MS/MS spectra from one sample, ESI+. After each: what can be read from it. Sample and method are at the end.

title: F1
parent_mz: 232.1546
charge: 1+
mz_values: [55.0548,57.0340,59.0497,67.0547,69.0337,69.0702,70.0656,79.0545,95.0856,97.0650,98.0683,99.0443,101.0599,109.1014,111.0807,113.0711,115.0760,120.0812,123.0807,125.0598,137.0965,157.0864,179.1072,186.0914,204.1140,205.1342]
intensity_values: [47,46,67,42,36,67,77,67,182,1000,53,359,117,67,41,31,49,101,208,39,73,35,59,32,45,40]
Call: The ion is C11H22NO4+. Elutes at 3.2 min.
Fragment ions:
  179.1072 = C11H15O2+
  137.0965 = C9H13O+
  123.0807 = C8H11O+
  115.0760 = C6H11O2+
  111.0807 = C7H11O+
  109.1014 = C8H13+
  101.0599 = C5H9O2+
  99.0443 = C5H7O2+
  97.0650 = C6H9O+
  95.0856 = C7H11+
  79.0545 = C6H7+
  69.0702 = C5H9+
  67.0547 = C5H7+
  59.0497 = C3H7O+
  57.0340 = C3H5O+
  55.0548 = C4H7+

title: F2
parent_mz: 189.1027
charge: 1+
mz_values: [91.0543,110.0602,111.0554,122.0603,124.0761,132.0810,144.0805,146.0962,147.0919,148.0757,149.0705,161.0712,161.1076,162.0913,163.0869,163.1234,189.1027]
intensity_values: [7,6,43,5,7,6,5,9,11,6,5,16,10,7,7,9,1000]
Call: The ion is C11H13N2O+. Elutes at 3.2 min.
Fragment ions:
  189.1027 = precursor
  163.0869 = C9H11N2O+
  162.0913 = C10H12NO+
  161.1076 = C10H13N2+
  161.0712 = C9H9N2O+
  149.0705 = C8H9N2O+
  148.0757 = C9H10NO+
  147.0919 = C9H11N2+
  146.0962 = C10H12N+
  144.0805 = C10H10N+
  132.0810 = C9H10N+
  124.0761 = C7H10NO+
  122.0603 = C7H8NO+
  111.0554 = C5H7N2O+
  110.0602 = C6H8NO+
  91.0543 = C7H7+

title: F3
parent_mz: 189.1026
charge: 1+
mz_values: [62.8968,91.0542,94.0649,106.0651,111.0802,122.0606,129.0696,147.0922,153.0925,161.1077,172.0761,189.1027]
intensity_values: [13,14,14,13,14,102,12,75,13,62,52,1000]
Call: The ion is C11H13N2O+. Elutes at 3.2 min.
Fragment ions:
  189.1027 = precursor
  172.0761 = C11H10NO+
  161.1077 = C10H13N2+
  147.0922 = C9H11N2+
  129.0696 = C10H9+
  122.0606 = C7H8NO+
  111.0802 = C7H11O+
  106.0651 = C7H8N+
  94.0649 = C6H8N+
  91.0542 = C7H7+

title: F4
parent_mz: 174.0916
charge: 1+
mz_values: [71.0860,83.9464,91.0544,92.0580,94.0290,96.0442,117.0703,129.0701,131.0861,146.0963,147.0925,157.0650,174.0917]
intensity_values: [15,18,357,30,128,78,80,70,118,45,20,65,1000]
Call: The ion is C11H12NO+. Elutes at 3.2 min.
Fragment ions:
  174.0917 = precursor
  157.0650 = C11H9O+
  146.0963 = C10H12N+
  131.0861 = C10H11+
  129.0701 = C10H9+
  117.0703 = C9H9+
  96.0442 = C5H6NO+
  94.0290 = C5H4NO+
  91.0544 = C7H7+

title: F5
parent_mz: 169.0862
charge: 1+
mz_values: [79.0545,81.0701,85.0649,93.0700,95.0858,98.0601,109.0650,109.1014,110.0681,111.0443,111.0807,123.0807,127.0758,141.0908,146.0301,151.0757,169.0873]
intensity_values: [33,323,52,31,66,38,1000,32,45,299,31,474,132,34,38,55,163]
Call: The ion is C9H13O3+. Elutes at 3.2 min.
Fragment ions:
  169.0873 = precursor
  151.0757 = C9H11O2+
  127.0758 = C7H11O2+
  123.0807 = C8H11O+
  111.0443 = C6H7O2+
  109.0650 = C7H9O+
  95.0858 = C7H11+
  85.0649 = C5H9O+
  81.0701 = C6H9+

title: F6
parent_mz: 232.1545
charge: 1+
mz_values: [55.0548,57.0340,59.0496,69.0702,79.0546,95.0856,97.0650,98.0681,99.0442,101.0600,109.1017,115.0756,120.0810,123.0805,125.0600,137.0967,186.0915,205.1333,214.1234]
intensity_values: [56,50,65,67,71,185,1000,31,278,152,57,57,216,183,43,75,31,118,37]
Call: The ion is C11H22NO4+. Elutes at 3.3 min.
Fragment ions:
  137.0967 = C9H13O+
  125.0600 = C7H9O2+
  123.0805 = C8H11O+
  115.0756 = C6H11O2+
  109.1017 = C8H13+
  101.0600 = C5H9O2+
  99.0442 = C5H7O2+
  97.0650 = C6H9O+
  95.0856 = C7H11+
  79.0546 = C6H7+
  69.0702 = C5H9+
  59.0496 = C3H7O+
  57.0340 = C3H5O+
  55.0548 = C4H7+

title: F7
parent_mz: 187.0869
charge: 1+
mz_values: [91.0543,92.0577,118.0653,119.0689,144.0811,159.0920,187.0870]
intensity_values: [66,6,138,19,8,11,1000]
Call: Ion C11H11N2O+, likely [M+H]+ of C11H10N2O; structure open. Elutes at 3.3 min.
Fragment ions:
  187.0870 = precursor
  159.0920 = C10H11N2+
  144.0811 = C10H10N+
  118.0653 = C8H8N+
  91.0543 = C7H7+
Possible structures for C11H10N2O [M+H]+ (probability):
  4-benzylidene-2-methyl-1H-imidazol-5-one, CC1=NC(=Cc2ccccc2)C(=O)N1, p=0.15
  none of these, p=0.85

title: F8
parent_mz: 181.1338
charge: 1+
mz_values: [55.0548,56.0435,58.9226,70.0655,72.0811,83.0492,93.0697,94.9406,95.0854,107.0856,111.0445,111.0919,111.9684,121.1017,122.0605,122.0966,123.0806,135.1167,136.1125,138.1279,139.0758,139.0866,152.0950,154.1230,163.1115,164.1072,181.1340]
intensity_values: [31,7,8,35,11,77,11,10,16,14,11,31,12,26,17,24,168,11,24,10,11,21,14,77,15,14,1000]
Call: The ion is C10H17N2O+. Elutes at 3.3 min.
Fragment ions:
  181.1340 = precursor
  164.1072 = C10H14NO+
  154.1230 = C9H16NO+
  139.0866 = C7H11N2O+
  138.1279 = C9H16N+
  136.1125 = C9H14N+
  123.0806 = C8H11O+
  122.0966 = C8H12N+
  122.0605 = C7H8NO+
  121.1017 = C9H13+
  111.0919 = C6H11N2+
  107.0856 = C8H11+
  95.0854 = C7H11+
  93.0697 = C7H9+
  83.0492 = C5H7O+
  72.0811 = C4H10N+
  70.0655 = C4H8N+
  55.0548 = C4H7+

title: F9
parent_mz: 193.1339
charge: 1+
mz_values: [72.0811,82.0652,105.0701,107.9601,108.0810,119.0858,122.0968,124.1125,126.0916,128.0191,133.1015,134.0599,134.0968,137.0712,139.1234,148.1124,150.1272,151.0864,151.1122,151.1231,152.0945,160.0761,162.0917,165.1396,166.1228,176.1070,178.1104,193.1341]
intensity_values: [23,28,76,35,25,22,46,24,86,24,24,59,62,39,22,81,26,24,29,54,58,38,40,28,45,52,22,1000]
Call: Ion formula probably C11H17N2O+. Elutes at 3.3 min.
Fragment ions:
  193.1341 = precursor
  178.1104 = C10H14N2O+•
  176.1070 = C11H14NO+
  166.1228 = C10H16NO+
  165.1396 = C10H17N2+
  162.0917 = C10H12NO+
  152.0945 = C8H12N2O+•
  151.1231 = C9H15N2+
  151.1122 = C10H15O+
  151.0864 = C8H11N2O+
  150.1272 = C10H16N+
  148.1124 = C10H14N+
  139.1234 = C8H15N2+
  137.0712 = C7H9N2O+
  134.0968 = C9H12N+
  134.0599 = C8H8NO+
  133.1015 = C10H13+
  126.0916 = C7H12NO+
  124.1125 = C8H14N+
  122.0968 = C8H12N+
  119.0858 = C9H11+
  108.0810 = C7H10N+
  105.0701 = C8H9+
  82.0652 = C5H8N+
  72.0811 = C4H10N+

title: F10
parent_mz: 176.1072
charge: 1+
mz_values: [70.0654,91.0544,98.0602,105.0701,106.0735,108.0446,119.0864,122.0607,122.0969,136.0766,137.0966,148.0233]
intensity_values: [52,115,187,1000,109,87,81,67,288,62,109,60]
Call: The ion is C11H14NO+. Elutes at 3.3 min.
Fragment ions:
  137.0966 = C9H13O+
  136.0766 = C8H10NO+
  122.0969 = C8H12N+
  122.0607 = C7H8NO+
  119.0864 = C9H11+
  108.0446 = C6H6NO+
  105.0701 = C8H9+
  98.0602 = C5H8NO+
  91.0544 = C7H7+
  70.0654 = C4H8N+

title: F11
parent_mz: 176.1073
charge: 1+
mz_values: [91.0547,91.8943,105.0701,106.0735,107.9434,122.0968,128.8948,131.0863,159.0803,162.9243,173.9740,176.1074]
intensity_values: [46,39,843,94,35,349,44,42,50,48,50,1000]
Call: Ion C11H14NO+, likely [M+H]+ of C11H13NO; structure open. Elutes at 3.3 min.
Fragment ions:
  176.1074 = precursor
  159.0803 = C11H11O+
  131.0863 = C10H11+
  122.0968 = C8H12N+
  105.0701 = C8H9+
  91.0547 = C7H7+
Possible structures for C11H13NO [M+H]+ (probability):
  C3 1 N-Acyl 2-phenylethylamine, C=CC(=O)NCCc1ccccc1, p=0.30
  none of these, p=0.70

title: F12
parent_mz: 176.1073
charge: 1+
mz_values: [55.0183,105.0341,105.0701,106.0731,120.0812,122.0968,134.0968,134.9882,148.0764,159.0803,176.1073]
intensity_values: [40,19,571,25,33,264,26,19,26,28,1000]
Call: The ion is C11H14NO+. Elutes at 3.3 min.
Fragment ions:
  176.1073 = precursor
  159.0803 = C11H11O+
  148.0764 = C9H10NO+
  134.0968 = C9H12N+
  122.0968 = C8H12N+
  120.0812 = C8H10N+
  105.0701 = C8H9+
  55.0183 = C3H3O+

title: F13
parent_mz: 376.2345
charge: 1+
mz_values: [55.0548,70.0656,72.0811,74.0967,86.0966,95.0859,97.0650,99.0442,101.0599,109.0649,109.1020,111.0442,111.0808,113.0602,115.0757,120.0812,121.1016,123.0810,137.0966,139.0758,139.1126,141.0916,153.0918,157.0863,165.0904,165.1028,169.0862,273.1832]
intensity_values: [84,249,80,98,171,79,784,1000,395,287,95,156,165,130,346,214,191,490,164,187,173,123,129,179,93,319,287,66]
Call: The ion is C18H34NO7+. Elutes at 3.3 min.
Fragment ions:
  169.0862 = C9H13O3+
  165.0904 = C10H13O2+
  157.0863 = C8H13O3+
  153.0918 = C9H13O2+
  141.0916 = C8H13O2+
  139.1126 = C9H15O+
  139.0758 = C8H11O2+
  137.0966 = C9H13O+
  123.0810 = C8H11O+
  121.1016 = C9H13+
  115.0757 = C6H11O2+
  113.0602 = C6H9O2+
  111.0808 = C7H11O+
  111.0442 = C6H7O2+
  109.1020 = C8H13+
  109.0649 = C7H9O+
  101.0599 = C5H9O2+
  99.0442 = C5H7O2+
  97.0650 = C6H9O+
  95.0859 = C7H11+
  55.0548 = C4H7+

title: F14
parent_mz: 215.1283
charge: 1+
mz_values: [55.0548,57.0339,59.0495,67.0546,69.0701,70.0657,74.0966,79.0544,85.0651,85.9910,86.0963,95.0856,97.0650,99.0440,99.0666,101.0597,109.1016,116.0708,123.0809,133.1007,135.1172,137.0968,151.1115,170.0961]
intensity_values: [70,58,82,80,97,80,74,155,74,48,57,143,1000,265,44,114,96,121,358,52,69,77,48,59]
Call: Ion C11H19O4+, likely [M+H]+ of C11H18O4; structure open. Elutes at 3.3 min.
Fragment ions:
  151.1115 = C10H15O+
  137.0968 = C9H13O+
  135.1172 = C10H15+
  133.1007 = C10H13+
  123.0809 = C8H11O+
  109.1016 = C8H13+
  101.0597 = C5H9O2+
  99.0440 = C5H7O2+
  97.0650 = C6H9O+
  95.0856 = C7H11+
  85.0651 = C5H9O+
  79.0544 = C6H7+
  69.0701 = C5H9+
  67.0546 = C5H7+
  59.0495 = C3H7O+
  57.0339 = C3H5O+
  55.0548 = C4H7+

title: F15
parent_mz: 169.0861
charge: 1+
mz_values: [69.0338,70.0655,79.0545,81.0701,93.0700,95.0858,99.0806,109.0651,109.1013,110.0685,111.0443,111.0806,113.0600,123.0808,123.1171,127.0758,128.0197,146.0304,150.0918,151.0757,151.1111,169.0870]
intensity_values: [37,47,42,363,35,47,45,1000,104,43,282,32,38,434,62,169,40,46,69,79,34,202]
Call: The ion is C9H13O3+. Elutes at 3.3 min.
Fragment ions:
  169.0870 = precursor
  151.0757 = C9H11O2+
  127.0758 = C7H11O2+
  123.0808 = C8H11O+
  111.0443 = C6H7O2+
  109.0651 = C7H9O+
  99.0806 = C6H11O+
  95.0858 = C7H11+
  81.0701 = C6H9+
  79.0545 = C6H7+

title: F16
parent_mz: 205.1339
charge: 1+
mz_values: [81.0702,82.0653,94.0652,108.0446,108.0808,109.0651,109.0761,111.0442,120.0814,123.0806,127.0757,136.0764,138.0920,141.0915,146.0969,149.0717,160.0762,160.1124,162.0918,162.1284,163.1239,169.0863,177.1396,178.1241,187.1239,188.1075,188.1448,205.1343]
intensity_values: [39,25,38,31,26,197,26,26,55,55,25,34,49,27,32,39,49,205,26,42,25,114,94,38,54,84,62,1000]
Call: The ion is C12H17N2O+. Elutes at 3.3 min.
Fragment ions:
  205.1343 = precursor
  188.1075 = C12H14NO+
  187.1239 = C12H15N2+
  177.1396 = C11H17N2+
  163.1239 = C10H15N2+
  162.1284 = C11H16N+
  162.0918 = C10H12NO+
  160.1124 = C11H14N+
  160.0762 = C10H10NO+
  149.0717 = C8H9N2O+
  146.0969 = C10H12N+
  138.0920 = C8H12NO+
  136.0764 = C8H10NO+
  123.0806 = C8H11O+
  120.0814 = C8H10N+
  109.0761 = C6H9N2+
  109.0651 = C7H9O+
  108.0808 = C7H10N+
  108.0446 = C6H6NO+
  94.0652 = C6H8N+
  82.0653 = C5H8N+
  81.0702 = C6H9+

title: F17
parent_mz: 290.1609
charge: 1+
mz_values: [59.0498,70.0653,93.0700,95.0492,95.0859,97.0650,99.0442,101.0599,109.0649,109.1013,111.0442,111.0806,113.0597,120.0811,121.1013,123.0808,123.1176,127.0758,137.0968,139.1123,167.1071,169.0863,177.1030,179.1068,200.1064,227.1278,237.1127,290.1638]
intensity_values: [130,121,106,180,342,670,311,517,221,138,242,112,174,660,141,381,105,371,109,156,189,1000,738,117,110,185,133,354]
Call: The ion is C13H24NO6+. Elutes at 3.3 min.
Fragment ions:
  290.1638 = precursor
  237.1127 = C13H17O4+
  227.1278 = C12H19O4+
  169.0863 = C9H13O3+
  167.1071 = C10H15O2+
  139.1123 = C9H15O+
  137.0968 = C9H13O+
  127.0758 = C7H11O2+
  123.1176 = C9H15+
  123.0808 = C8H11O+
  121.1013 = C9H13+
  113.0597 = C6H9O2+
  111.0806 = C7H11O+
  111.0442 = C6H7O2+
  109.1013 = C8H13+
  109.0649 = C7H9O+
  101.0599 = C5H9O2+
  99.0442 = C5H7O2+
  97.0650 = C6H9O+
  95.0859 = C7H11+
  95.0492 = C6H7O+
  93.0700 = C7H9+
  59.0498 = C3H7O+

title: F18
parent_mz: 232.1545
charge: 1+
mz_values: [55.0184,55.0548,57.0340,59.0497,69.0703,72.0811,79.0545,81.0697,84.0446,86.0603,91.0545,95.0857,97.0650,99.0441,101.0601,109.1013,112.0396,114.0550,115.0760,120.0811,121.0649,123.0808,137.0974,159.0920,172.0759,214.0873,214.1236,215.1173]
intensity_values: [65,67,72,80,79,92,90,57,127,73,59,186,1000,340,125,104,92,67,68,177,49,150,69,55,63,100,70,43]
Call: Ion C11H22NO4+, likely [M+NH4]+ of C11H18O4; structure open. Elutes at 3.3 min.
Fragment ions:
  123.0808 = C8H11O+
  121.0649 = C8H9O+
  115.0760 = C6H11O2+
  109.1013 = C8H13+
  101.0601 = C5H9O2+
  99.0441 = C5H7O2+
  97.0650 = C6H9O+
  95.0857 = C7H11+
  91.0545 = C7H7+
  81.0697 = C6H9+
  79.0545 = C6H7+
  69.0703 = C5H9+
  59.0497 = C3H7O+
  57.0340 = C3H5O+
  55.0548 = C4H7+
  55.0184 = C3H3O+

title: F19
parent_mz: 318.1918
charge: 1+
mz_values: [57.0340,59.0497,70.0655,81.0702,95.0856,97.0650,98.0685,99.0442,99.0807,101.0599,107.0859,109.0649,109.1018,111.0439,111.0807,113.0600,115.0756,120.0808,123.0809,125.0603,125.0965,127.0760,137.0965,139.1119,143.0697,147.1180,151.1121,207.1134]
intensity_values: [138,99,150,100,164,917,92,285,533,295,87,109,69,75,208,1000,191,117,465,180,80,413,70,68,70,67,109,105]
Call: Ion C15H28NO6+, likely [M+NH4]+ of C15H24O6; structure open. Elutes at 3.3 min.
Fragment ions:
  151.1121 = C10H15O+
  147.1180 = C11H15+
  143.0697 = C7H11O3+
  139.1119 = C9H15O+
  137.0965 = C9H13O+
  127.0760 = C7H11O2+
  125.0965 = C8H13O+
  125.0603 = C7H9O2+
  123.0809 = C8H11O+
  115.0756 = C6H11O2+
  113.0600 = C6H9O2+
  111.0807 = C7H11O+
  111.0439 = C6H7O2+
  109.1018 = C8H13+
  109.0649 = C7H9O+
  107.0859 = C8H11+
  101.0599 = C5H9O2+
  99.0807 = C6H11O+
  99.0442 = C5H7O2+
  97.0650 = C6H9O+
  95.0856 = C7H11+
  81.0702 = C6H9+
  59.0497 = C3H7O+
  57.0340 = C3H5O+

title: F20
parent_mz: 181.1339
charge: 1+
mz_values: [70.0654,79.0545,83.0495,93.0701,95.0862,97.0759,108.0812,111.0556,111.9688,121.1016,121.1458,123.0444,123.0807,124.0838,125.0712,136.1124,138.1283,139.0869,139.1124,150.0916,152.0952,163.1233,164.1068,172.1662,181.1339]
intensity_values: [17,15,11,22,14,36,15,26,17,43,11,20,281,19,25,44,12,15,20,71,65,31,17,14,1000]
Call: The ion is C10H17N2O+. Elutes at 3.4 min.
Fragment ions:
  181.1339 = precursor
  164.1068 = C10H14NO+
  163.1233 = C10H15N2+
  152.0952 = C8H12N2O+•
  150.0916 = C9H12NO+
  139.1124 = C9H15O+
  139.0869 = C7H11N2O+
  138.1283 = C9H16N+
  136.1124 = C9H14N+
  125.0712 = C6H9N2O+
  123.0807 = C8H11O+
  121.1016 = C9H13+
  111.0556 = C5H7N2O+
  108.0812 = C7H10N+
  97.0759 = C5H9N2+
  95.0862 = C7H11+
  93.0701 = C7H9+
  79.0545 = C6H7+
  70.0654 = C4H8N+

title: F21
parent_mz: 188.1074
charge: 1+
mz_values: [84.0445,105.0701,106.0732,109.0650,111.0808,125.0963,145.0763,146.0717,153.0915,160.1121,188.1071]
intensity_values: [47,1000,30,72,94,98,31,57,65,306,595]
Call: The ion is C12H14NO+. Elutes at 3.4 min.
Fragment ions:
  188.1071 = precursor
  160.1121 = C11H14N+
  111.0808 = C7H11O+
  109.0650 = C7H9O+
  105.0701 = C8H9+
  84.0445 = C4H6NO+

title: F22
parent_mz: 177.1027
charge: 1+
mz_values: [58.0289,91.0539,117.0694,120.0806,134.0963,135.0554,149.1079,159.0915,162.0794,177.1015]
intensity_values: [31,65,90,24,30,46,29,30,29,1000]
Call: The ion is C10H13N2O+. Elutes at 3.4 min.
Fragment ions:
  177.1015 = precursor
  162.0794 = C9H10N2O+•
  159.0915 = C10H11N2+
  149.1079 = C9H13N2+
  135.0554 = C7H7N2O+
  134.0963 = C9H12N+
  120.0806 = C8H10N+
  117.0694 = C9H9+
  91.0539 = C7H7+
  58.0289 = C2H4NO+

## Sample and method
Species: Homo sapiens
Acquired on: Q Exactive
Preparation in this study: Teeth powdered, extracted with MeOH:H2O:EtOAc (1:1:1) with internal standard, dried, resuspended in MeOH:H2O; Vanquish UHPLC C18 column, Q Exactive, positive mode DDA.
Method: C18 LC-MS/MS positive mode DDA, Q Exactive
Material: tooth crown (enamel and dentin)
Treatment: hydrogen peroxide bleaching
Project: phase 3 300 human teeth samples
Keywords: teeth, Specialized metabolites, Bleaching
